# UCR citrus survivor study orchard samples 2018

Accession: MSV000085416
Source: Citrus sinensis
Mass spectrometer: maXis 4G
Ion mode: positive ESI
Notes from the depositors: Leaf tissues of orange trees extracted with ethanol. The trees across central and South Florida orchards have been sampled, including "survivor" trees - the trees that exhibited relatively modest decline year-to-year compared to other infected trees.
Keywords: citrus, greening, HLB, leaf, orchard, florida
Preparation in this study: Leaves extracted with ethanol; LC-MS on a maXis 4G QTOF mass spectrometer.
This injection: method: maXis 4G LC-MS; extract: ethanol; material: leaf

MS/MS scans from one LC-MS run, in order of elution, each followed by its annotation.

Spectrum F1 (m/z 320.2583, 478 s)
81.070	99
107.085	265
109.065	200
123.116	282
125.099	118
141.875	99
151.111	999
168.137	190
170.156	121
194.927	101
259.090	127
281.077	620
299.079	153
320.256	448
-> Ion formula C20H34NO2+; adduct and structure open.
Peak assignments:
320.256 C20H34NO2+ precursor
151.111 C10H15O+
123.116 C9H15+
109.065 C7H9O+
107.085 C8H11+
81.070 C6H9+

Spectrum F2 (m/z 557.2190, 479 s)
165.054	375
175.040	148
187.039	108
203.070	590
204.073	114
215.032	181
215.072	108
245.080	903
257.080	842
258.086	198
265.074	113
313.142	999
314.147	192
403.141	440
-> C33H33O8+; most likely C33H32O8 as [M+H]+. No structure assigned. Class: Coumarins and derivatives.
Chance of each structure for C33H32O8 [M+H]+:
0.18 C=CC(C)(C)c1c2c(c(OC3c4c(ccc5ccc(=O)oc45)OC(C)(C)C3O)c3ccc(=O)oc13)C=CC(C)(C)O2
0.82 other
Peak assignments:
313.142 C19H21O4+
257.080 C15H13O4+
245.080 C14H13O4+
203.070 C12H11O3+
187.039 C11H7O3+
175.040 C10H7O3+
165.054 C9H9O3+

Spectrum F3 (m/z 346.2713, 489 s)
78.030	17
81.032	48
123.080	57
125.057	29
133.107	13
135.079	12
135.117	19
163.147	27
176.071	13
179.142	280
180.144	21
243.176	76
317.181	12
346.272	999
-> Ion formula C20H37NNaO2+; adduct and structure open. Another ion of the same compound would help confirm this.
Peak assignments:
346.272 C20H37NNaO2+ precursor
179.142 C12H19O+
135.117 C10H15+
135.079 C7H12NaO+
125.057 C5H10NaO2+
123.080 C8H11O+
